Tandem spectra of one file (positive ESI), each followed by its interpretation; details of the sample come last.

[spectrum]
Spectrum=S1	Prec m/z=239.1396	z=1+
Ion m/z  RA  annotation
175.123  100  C11H15N2+ (loss of CH2O2 + H2O)
211.144  67  C11H19N2O2+ (loss of CO)
120.066  67  C4H10NO3+
148.112  54  C10H14N+ (loss of C2H5NO3)
91.054  49  C7H7+
102.055  45  C4H8NO2+
74.060  37  C3H8NO+
239.139  30  C12H19N2O3+ (precursor)
84.081  27  C5H10N+
134.097  19  C9H12N+
190.050  16
165.055  14  C9H9O3+ (loss of C3H10N2)
130.086  14  C6H12NO2+
82.065  14  C5H8N+
56.050  14  C3H6N+
222.076  13
221.130  12
180.102  11  C10H14NO2+ (loss of C2H5NO)
193.134  11  C11H17N2O+ (loss of CH2O2)
166.123  9  C10H16NO+ (loss of C2H3NO2)
92.058  8
197.129  7  C10H17N2O2+ (loss of C2H2O)
-> Ion C12H19N2O3+, likely [M+H]+ of C12H18N2O3; structure open. Estimated probability 0.77. Retention time: 2.0 min.
Structure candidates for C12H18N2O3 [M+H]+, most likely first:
  CC(=O)NC(CCCCn1cccc1)C(=O)O (in silico) (9%)
  CC(=O)c1cccn1CCCCC(N)C(=O)O (in silico) (4%)
  other (87%)

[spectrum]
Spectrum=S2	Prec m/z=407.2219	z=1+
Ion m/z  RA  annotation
85.029  100  C4H5O2+
407.222  73  C18H35N2O6S+ (precursor)
227.128  39  C12H19O4+
125.096  22  C8H13O+
60.081  12  C3H10N+
144.102  12  C7H14NO2+
130.086  7  C6H12NO2+
143.107  7  C8H15O2+
213.112  3
195.138  3
84.081  3
195.102  2
212.107  2
135.044  2
286.200  2
179.106  2
231.115  2
177.165  2
-> Ion C18H35N2O6S+, likely [M+H]+ of C18H34N2O6S; structure open. Estimated probability 0.90. Retention time: 2.1 min.
Structure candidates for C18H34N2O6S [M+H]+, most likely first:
  CCCCCC(CC(=O)OC(CC(=O)[O-])C[N+](C)(C)C)SCC(N)C(=O)O (in silico) (19%)
  other (81%)

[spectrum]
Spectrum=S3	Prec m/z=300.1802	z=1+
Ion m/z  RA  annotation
300.180  100  C15H26NO5+ (precursor)
85.029  72  C4H5O2+
97.065  37  C6H9O+
69.070  32  C5H9+
93.070  21  C7H9+
60.081  18  C3H10N+
223.097  18  C12H15O4+ (loss of C3H11NO)
139.076  17  C8H11O2+
232.118  9  C10H18NO5+ (loss of C5H8)
121.065  5  C8H9O+
144.102  5  C7H14NO2+
170.027  5
241.107  5  C12H17O5+ (loss of C3H9N)
173.045  4  C7H9O5+
213.069  3
111.081  3
138.055  3
95.049  2
145.050  2
79.054  2
130.050  2
255.081  2
-> Lipid: CAR 8:2;O (C15H25NO5, [M+H]+). Retention time: 1.9 min.

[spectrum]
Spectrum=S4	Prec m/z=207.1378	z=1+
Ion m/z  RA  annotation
95.086  100  C7H11+
149.096  52  C10H13O+ (loss of C3H6O)
161.096  49  C11H13O+ (loss of C2H6O)
123.081  47  C8H11O+ (loss of C5H8O)
75.027  45
162.055  41
147.081  40  C10H11O+ (loss of C3H8O)
85.029  37  C4H5O2+
121.065  37  C8H9O+ (loss of C5H10O)
119.086  31  C9H11+ (loss of C4H8O2)
189.090  29
142.123  24
207.138  21  C13H19O2+ (precursor)
105.070  20  C8H9+
161.133  20  C12H17+ (loss of CH2O2)
189.127  18  C13H17O+ (loss of H2O)
107.086  18  C8H11+
190.050  18
147.117  18  C11H15+ (loss of C2H4O2)
161.012  17
91.054  17  C7H7+
133.101  15  C10H13+ (loss of C3H6O2)
-> The ion is C13H19O2+. Estimated probability 1.00. Retention time: 1.9 min.

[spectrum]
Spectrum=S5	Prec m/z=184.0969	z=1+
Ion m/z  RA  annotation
109.065  100  C7H9O+ (loss of C2H5NO2)
81.070  25  C6H9+
126.091  14  C7H12NO+ (loss of C2H2O2)
124.076  7  C7H10NO+ (loss of C2H4O2)
184.097  6  C9H14NO3+ (precursor)
138.091  4  C8H12NO+ (loss of CH2O2)
95.086  4
125.107  4
119.086  3
79.054  3
110.068  3
137.096  2
166.086  2
76.040  2
93.070  2
123.080  2
-> Ion C9H14NO3+, likely [M+H]+ of C9H13NO3; structure open. Estimated probability 0.71. Retention time: 2.0 min.

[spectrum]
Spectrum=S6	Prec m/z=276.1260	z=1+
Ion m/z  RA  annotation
163.076  100  C10H11O2+
181.086  84  C10H13O3+ (loss of C2H9NOS)
135.081  84  C9H11O+
259.100  54  C12H19O4S+ (loss of NH3)
199.097  49  C10H15O4+ (loss of C2H7NS)
93.070  27  C7H9+
121.065  26  C8H9O+
153.091  19  C9H13O2+
117.070  18  C9H9+
276.126  11  C12H22NO4S+ (precursor)
91.054  9  C7H7+
107.049  9  C7H7O+
107.086  8  C8H11+
145.065  6  C10H9O+
164.079  5
79.054  4  C6H7+
213.058  4  C10H13O3S+ (loss of C2H9NO)
182.089  4
241.088  3
260.103  3
136.084  3
171.048  3
-> The ion is C12H22NO4S+. Estimated probability 0.99. Retention time: 2.1 min.

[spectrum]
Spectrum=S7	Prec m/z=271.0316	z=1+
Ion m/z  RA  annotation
156.012  100  C6H6NO2S+ (piece *S(=O)(=O)c1ccc(N)cc1)
108.044  33  C6H6NO+
92.050  20  C6H6N+ (piece *c1ccc(N)cc1)
271.032  10  C9H11N4O2S2+ (precursor)
137.060  5
116.028  3  C3H6N3S+
110.060  3  C6H8NO+
157.015  3
68.050  3  C4H6N+
-> C9H10N4O2S2, seen as [M+H]+. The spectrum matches sulfamethizole, Cc1nnc(NS(=O)(=O)c2ccc(N)cc2)s1 (MSI level 2). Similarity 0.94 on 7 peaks. Retention time: 2.1 min.

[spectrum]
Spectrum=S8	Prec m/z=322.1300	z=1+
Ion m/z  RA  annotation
120.081  100  C8H10N+
137.096  91  C9H13O+
119.086  59  C9H11+
165.091  56  C10H13O2+
141.091  55  C8H13O2+
201.112  53  C10H17O4+
130.050  48  C5H8NO3+
123.081  47  C8H11O+
217.090  42  C10H17O3S+
122.027  41  C3H8NO2S+
183.102  40  C10H15O3+
96.045  40  C5H6NO+
95.086  40  C7H11+
166.086  37  C9H12NO2+
305.105  32  C13H21O6S+ (loss of NH3)
322.131  29  C13H24NO6S+ (precursor)
215.074  28  C10H15O3S+
97.065  28  C6H9O+
134.081  25  C5H12NO3+
286.110  23  C13H20NO4S+ (loss of 2 H2O)
240.105  19  C12H18NO2S+ (loss of CH6O4)
155.107  19  C9H15O2+
-> Ion C13H24NO6S+, likely [M+H]+ of C13H23NO6S; structure open. Class: Carboxylic acids and derivatives. Estimated probability 0.95. Retention time: 2.1 min.
Structure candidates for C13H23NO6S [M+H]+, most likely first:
  NC(CSC(CCCCCCC(=O)O)CC(=O)O)C(=O)O (in silico) (13%)
  other (87%)

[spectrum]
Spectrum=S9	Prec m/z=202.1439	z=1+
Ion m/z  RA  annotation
202.144  100  C10H20NO3+ (precursor)
126.091  71  C7H12NO+ (loss of C3H8O2)
140.107  29  C8H14NO+ (loss of C2H6O2)
83.086  22  C6H11+
184.133  16  C10H18NO2+ (loss of H2O)
55.055  11  C4H7+
97.065  8  C6H9O+
107.086  6  C8H11+ (loss of C2H9NO3)
137.096  6  C9H13O+ (loss of CH7NO2)
98.097  6  C6H12N+
75.027  5
119.086  5  C9H11+ (loss of CH9NO3)
124.076  5  C7H10NO+ (loss of C3H10O2)
126.055  5
100.076  5  C5H10NO+
149.096  5  C10H13O+ (loss of 2 H2O + NH3)
142.086  5  C7H12NO2+ (loss of C3H8O)
154.087  4  C8H12NO2+ (loss of C2H8O)
184.097  4
166.123  4  C10H16NO+ (loss of 2 H2O)
69.070  4  C5H9+
84.081  4  C5H10N+
-> Ion formula probably C10H20NO3+. Estimated probability 0.76. Retention time: 1.9 min.

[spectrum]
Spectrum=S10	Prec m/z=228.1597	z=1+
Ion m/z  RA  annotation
130.050  100  C5H8NO3+ (loss of C7H14)
210.149  89  C12H20NO2+ (loss of H2O)
228.160  58  C12H22NO3+ (precursor)
84.045  48  C4H6NO+
192.138  47  C12H18NO+ (loss of 2 H2O)
198.149  25  C11H20NO2+ (loss of CH2O)
116.107  23  C6H14NO+
102.055  18  C4H8NO2+
94.065  18  C6H8N+
71.086  15  C5H11+
82.065  14  C5H8N+
180.138  12  C11H18NO+ (loss of CH4O2)
133.101  12  C10H13+ (loss of C2H9NO3)
56.050  12  C3H6N+
99.081  11  C6H11O+
81.070  10  C6H9+
93.070  10  C7H9+
91.054  9  C7H7+
175.112  9  C12H15O+ (loss of 2 H2O + NH3)
147.117  9  C11H15+ (loss of CH7NO3)
67.055  9  C5H7+
105.070  8  C8H9+
-> The ion is C12H22NO3+. Estimated probability 1.00. Retention time: 2.0 min.

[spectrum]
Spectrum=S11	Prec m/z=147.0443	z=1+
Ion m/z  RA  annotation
119.049  100  C8H7O+ (loss of CO)
147.044  94  C9H7O2+ (precursor)
91.054  39  C7H7+ (loss of C2O2)
84.045  19
130.050  15
128.050  10
119.085  6
120.052  5
123.965  5
118.065  5
56.965  3
105.070  3
84.081  2
124.028  2
129.053  2
-> The ion is C9H7O2+. Estimated probability 1.00. Retention time: 1.9 min.

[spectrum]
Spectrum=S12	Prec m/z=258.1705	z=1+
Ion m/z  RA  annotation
85.029  100  C4H5O2+
258.169  43  C13H24NO4+ (precursor)
116.071  30  C5H10NO2+
199.097  26  C10H15O4+ (loss of C3H9N)
97.065  14  C6H9O+
123.044  10  C7H7O2+
70.065  6  C4H8N+
60.081  6  C3H10N+
114.091  6  C6H12NO+
169.032  5
115.075  4
130.065  4
72.081  4
211.181  3
55.018  3
117.075  2
144.102  2
-> Lipid: CAR 6:1 (C13H23NO4, [M+H]+). Double-bond position and branching are not determined. Retention time: 1.9 min.

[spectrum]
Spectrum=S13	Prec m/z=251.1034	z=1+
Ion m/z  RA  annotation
146.060  100  C9H8NO+
174.055  66  C10H8NO2+ (loss of C2H7NO2)
94.065  62  C6H8N+
177.055  53
88.039  52  C3H6NO2+
158.045  33  C6H8NO4+ (loss of C6H7N)
192.066  32  C10H10NO3+ (loss of C2H5NO)
135.044  31
148.112  28
130.050  23  C5H8NO3+
192.102  19
145.028  19
70.029  14  C3H4NO+
60.045  13  C2H6NO+
120.044  12  C7H6NO+
150.055  11  C8H8NO2+
146.096  10
84.081  10
163.087  8  C9H11N2O+ (loss of C3H4O3)
134.096  7
136.076  7  C8H10NO+
120.081  6
-> [M+H]+ of C12H14N2O4; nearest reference CC(=O)NC(CC(=O)c1ccccc1N)C(=O)O, or a close isomer. Retention time: 2.0 min.

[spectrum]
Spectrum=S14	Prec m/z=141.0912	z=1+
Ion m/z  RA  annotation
95.086  100  C7H11+ (loss of CH2O2)
141.091  85  C8H13O2+ (precursor)
81.070  61  C6H9+ (loss of C2H4O2)
71.050  35  C4H7O+ (loss of C4H6O)
67.055  30  C5H7+ (loss of C3H6O2)
97.065  26  C6H9O+ (loss of C2H4O)
95.049  23  C6H7O+ (loss of C2H6O)
123.081  22  C8H11O+ (loss of H2O)
113.060  17  C6H9O2+ (loss of C2H4)
81.034  15  C5H5O+ (loss of C3H8O)
94.065  10
99.044  10  C5H7O2+ (loss of C3H6)
55.055  10  C4H7+ (loss of C4H6O2)
57.034  10  C3H5O+ (loss of C5H8O)
99.081  8  C6H11O+ (loss of C2H2O)
79.055  7  C6H7+ (loss of C2H6O2)
113.964  7
85.029  6  C4H5O2+ (loss of C4H8)
97.101  6  C7H13+ (loss of CO2)
85.065  6  C5H9O+ (loss of C3H4O)
93.070  6  C7H9+ (loss of CH4O2)
100.076  5
-> The ion is C8H13O2+. Estimated probability 1.00. Retention time: 1.9 min.

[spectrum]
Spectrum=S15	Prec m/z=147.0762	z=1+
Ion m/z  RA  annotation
84.045  100  C4H6NO+ (loss of CH5NO2)
130.050  83  C5H8NO3+ (loss of NH3)
147.080  11
91.054  9
101.071  7  C4H9N2O+ (loss of CH2O2)
119.086  5
119.049  5
102.055  5  C4H8NO2+ (loss of CH3NO)
123.964  3
105.070  3
131.054  2
124.028  2
85.048  2
-> Level 2: Glutamine | C5H10N2O3 | [M+H]+ | N=C(O)CCC(N)C(=O)O. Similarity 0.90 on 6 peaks. Retention time: 2.0 min.

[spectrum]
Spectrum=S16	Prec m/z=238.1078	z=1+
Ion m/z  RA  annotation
120.066  100  C4H10NO3+ (piece *NC(C(=O)O)C(C)O)
91.054  70  C7H7+ benzyl/tropylium
102.055  67  C4H8NO2+
74.060  55  C3H8NO+
56.050  19  C3H6N+
220.097  10  C12H14NO3+ (loss of H2O)
175.123  7
192.102  7  C11H14NO2+ (loss of CH2O2)
211.144  4
238.107  4  C12H16NO4+ (precursor)
148.112  4
174.091  3  C11H12NO+ (loss of CH2O2 + H2O)
84.081  3
134.096  3
85.029  2
202.086  2  C12H12NO2+ (loss of 2 H2O)
92.058  2
-> [M+H]+ of C12H15NO4; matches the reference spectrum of CC(O)C(NC(=O)Cc1ccccc1)C(=O)O. Stereochemistry is not determined. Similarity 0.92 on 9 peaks. Retention time: 2.0 min.

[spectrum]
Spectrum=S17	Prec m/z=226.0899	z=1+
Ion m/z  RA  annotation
162.092  100  C10H12NO+ (loss of CH4OS)
91.054  14  C7H7+
90.037  11  C3H8NS+
163.112  10  C11H15O+ (loss of HNOS)
108.048  8  C3H10NOS+
151.076  6  C9H11O2+ (loss of C2H5NS)
125.060  6  C7H9O2+
191.107  5
163.095  5
150.027  4
180.101  4
161.096  4
123.081  3
151.039  3
145.101  3
95.086  3
207.113  3
119.086  3
179.070  3
152.034  3
208.098  2
226.088  2  C11H16NO2S+ (precursor)
-> Ion C11H16NO2S+, likely [M+H]+ of C11H15NO2S; structure open. Class: Benzene and substituted derivatives. Estimated probability 0.97. Retention time: 1.9 min.
Structure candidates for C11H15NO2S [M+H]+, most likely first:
  CS(=O)CCNC(=O)Cc1ccccc1 (in silico) (17%)
  other (83%)

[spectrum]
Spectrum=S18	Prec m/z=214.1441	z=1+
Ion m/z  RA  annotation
214.144  100  C11H20NO3+ (precursor)
124.076  50  C7H10NO+ (loss of C4H10O2)
138.091  39  C8H12NO+ (loss of C3H8O2)
178.123  33  C11H16NO+ (loss of 2 H2O)
150.128  21  C10H16N+ (loss of CH2O2 + H2O)
179.107  17  C11H15O2+ (loss of H2O + NH3)
196.133  17  C11H18NO2+ (loss of H2O)
168.081  13
91.054  9  C7H7+
122.097  8  C8H12N+ (loss of C3H8O3)
86.097  7  C5H12N+
140.107  6  C8H14NO+ (loss of C3H6O2)
126.091  6  C7H12NO+ (loss of C4H8O2)
97.065  6  C6H9O+
100.039  6  C4H6NO2+
168.139  5  C10H18NO+ (loss of CH2O2)
154.066  5
151.076  5  C9H11O2+ (loss of C2H9NO)
95.086  4  C7H11+
105.070  4  C8H9+
69.070  4  C5H9+
152.107  4  C9H14NO+ (loss of C2H6O2)
-> The ion is C11H20NO3+. Estimated probability 0.99. Retention time: 2.0 min.

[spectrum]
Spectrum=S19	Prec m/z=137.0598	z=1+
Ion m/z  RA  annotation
137.060  100  C8H9O2+ (precursor)
81.070  50  C6H9+ (loss of C2O2)
109.065  49  C7H9O+ (loss of CO)
91.054  46  C7H7+ (loss of CH2O2)
120.045  37
122.036  15  C7H6O2+•
79.055  13  C6H7+ (loss of C2H2O2)
67.055  10  C5H7+ (loss of C3H2O2)
95.049  9  C6H7O+ (loss of C2H2O)
93.070  7  C7H9+ (loss of CO2)
119.049  7  C8H7O+ (loss of H2O)
92.058  7
94.041  4
95.086  3
55.018  3  C3H3O+ (loss of C5H6O)
56.965  2
109.101  2
110.068  2
82.073  2
127.075  2
69.034  2
92.050  2
-> Ion C8H9O2+, likely [M+H]+ of C8H8O2; structure open. Estimated probability 0.81. Retention time: 1.9 min.
Structure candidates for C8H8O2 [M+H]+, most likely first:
  4-ethylcyclohexa-3,5-diene-1,2-dione, CCC1=CC(=O)C(=O)C=C1 (5%)
  3-ethylcyclohexa-3,5-diene-1,2-dione, CCC1=CC=CC(=O)C1=O (5%)
  2,6-Dimethylbenzoquinone, CC1=CC(=O)C=C(C)C1=O (4%)
  other (86%)

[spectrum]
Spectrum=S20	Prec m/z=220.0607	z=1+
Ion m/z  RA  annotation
192.066  100  C10H10NO3+ (loss of CO)
220.061  88  C11H10NO4+ (precursor)
193.134  18
154.086  14
75.027  13
174.055  11  C10H8NO2+ (loss of CH2O2)
146.060  5  C9H8NO+ (loss of C2H2O3)
193.069  5
84.045  2
118.065  2
91.054  2
-> Ion C11H10NO4+, likely [M+H]+ of C11H9NO4; structure open. Estimated probability 0.94. Retention time: 1.9 min.
Structure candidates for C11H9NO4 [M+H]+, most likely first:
  4-hydroxy-8-methoxyquinoline-2-carboxylic acid, COc1cccc2c(O)cc(C(=O)O)nc12 (27%)
  6-Methoxykynurenic acid, COc1ccc2[nH]c(C(=O)O)cc(=O)c2c1 (4%)
  3-hydroxy-8-methyl-4-oxo-1H-quinoline-2-carboxylic acid, Cc1cccc2c(=O)c(O)c(C(=O)O)[nH]c12 (3%)
  other (66%)

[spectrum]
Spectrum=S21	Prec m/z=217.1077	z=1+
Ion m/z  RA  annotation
135.081  100  C9H11O+ (loss of CH6O4)
163.076  99  C10H11O2+ (loss of 3 H2O)
199.097  49  C10H15O4+ (loss of H2O)
93.070  33  C7H9+
117.070  29  C9H9+
91.054  23  C7H7+
181.086  18  C10H13O3+ (loss of 2 H2O)
107.049  17
144.081  15
121.065  14  C8H9O+ (loss of C2H8O4)
145.065  13  C10H9O+ (loss of H8O4)
107.086  12  C8H11+
153.091  10  C9H13O2+ (loss of CH2O2 + H2O)
79.054  10  C6H7+
85.029  9
86.097  7
119.086  6  C9H11+ (loss of CH6O5)
122.097  4
164.079  4
136.084  3
97.065  3
200.074  2
-> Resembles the [M+H]+ spectrum of Hydroxysebacic acid (O=C(O)CCCCCCC(O)CC(=O)O, m/z 219.1227); the precursor differs by -H2. So [M+H]+ of C10H16O5. Suggests two fewer hydrogens (one more ring or double bond). The link is tentative. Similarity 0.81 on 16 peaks. Retention time: 1.9 min.

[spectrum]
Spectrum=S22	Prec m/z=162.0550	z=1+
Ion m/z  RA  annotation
118.065  100  C8H8N+ (loss of CO2)
162.055  71  C9H8NO2+ (precursor)
105.034  21
144.045  16  C9H6NO+ (loss of H2O)
134.060  6  C8H8NO+ (loss of CO)
119.069  5
91.054  5  C7H7+ (loss of C2HNO2)
116.050  5  C8H6N+ (loss of CH2O2)
71.086  3
160.028  2
137.060  2
-> C9H7NO2, [M+H]+: Indole-3-carboxylic acid or an isomer (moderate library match). O=C(O)c1c[nH]c2ccccc12. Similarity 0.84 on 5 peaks. Retention time: 2.0 min.

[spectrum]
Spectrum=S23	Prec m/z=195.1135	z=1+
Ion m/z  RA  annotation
149.108  100  C9H13N2+ (loss of CH2O2)
195.113  78  C10H15N2O2+ (precursor)
177.103  53  C10H13N2O+ (loss of H2O)
105.034  31  C7H5O+ (loss of C3H10N2O)
123.092  24  C7H11N2+ (loss of C3H4O2)
150.008  7
85.029  6  C4H5O2+
106.037  5
121.029  5  C7H5O2+ (loss of C3H10N2)
150.111  3
177.055  3
168.018  3
120.045  3
58.996  3
91.054  3
95.049  2
136.100  2
-> The ion is C10H15N2O2+. Estimated probability 0.99. Retention time: 2.0 min.
Structure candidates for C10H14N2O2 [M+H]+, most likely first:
  3-ethyl-4-(1H-imidazol-5-ylmethyl)oxolan-2-one, CCC1C(=O)OCC1Cc1cnc[nH]1 (11%)
  Laccarin, CC(O)=C1C(O)=NC2C1=NCCC2C (7%)
  3-(4,5,6,7-tetrahydro-1H-benzimidazol-2-yl)propanoic acid, O=C(O)CCc1nc2c([nH]1)CCCC2 (4%)
  other (78%)

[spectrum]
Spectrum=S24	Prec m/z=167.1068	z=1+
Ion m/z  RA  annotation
107.086  100  C8H11+ (loss of C2H4O2)
149.096  41  C10H13O+ (loss of H2O)
84.960  37
150.055  37
121.101  30  C9H13+ (loss of CH2O2)
93.070  28  C7H9+ (loss of C3H6O2)
79.055  24  C6H7+ (loss of C4H8O2)
139.087  22
167.107  15  C10H15O2+ (precursor)
105.070  12  C8H9+ (loss of C2H6O2)
102.970  11
131.086  10  C10H11+ (loss of 2 H2O)
123.081  9  C8H11O+ (loss of C2H4O)
109.065  8  C7H9O+ (loss of C3H6O)
121.065  8  C8H9O+ (loss of C2H6O)
120.081  7
120.981  7
67.055  6  C5H7+
57.034  6  C3H5O+
81.070  6  C6H9+ (loss of C4H6O2)
95.049  5  C6H7O+ (loss of C4H8O)
124.028  5
-> The ion is C10H15O2+. Estimated probability 1.00. Retention time: 1.9 min.

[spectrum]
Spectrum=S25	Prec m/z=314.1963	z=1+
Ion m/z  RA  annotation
314.196  100  C16H28NO5+ (precursor)
85.029  64  C4H5O2+
151.076  34  C9H11O2+
153.091  29  C9H13O2+
107.086  28  C8H11+
135.081  27  C9H11O+
100.076  24  C5H10NO+
70.065  23  C4H8N+
130.050  22  C5H8NO3+
109.101  21  C8H13+
125.096  19  C8H13O+
60.081  19  C3H10N+
97.065  16  C6H9O+
93.070  16  C7H9+
169.134  12
170.081  11  C8H12NO3+
129.066  10
147.076  10
123.081  10  C8H11O+
198.076  9  C9H12NO4+
84.045  9  C4H6NO+
111.081  9  C7H11O+
-> Level 3: CAR 9:2;O | C16H27NO5 | [M+H]+. The places of the oxygens and of any double bond are not determined. Retention time: 1.9 min.

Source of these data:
Organism: Homo sapiens
Acquired on: Q Exactive
Extract: methanol
Clinical group: healthy
Material: urine
Method: C18 positive ESI, Q Exactive
Data set: Amerindians UrbanizationGradient
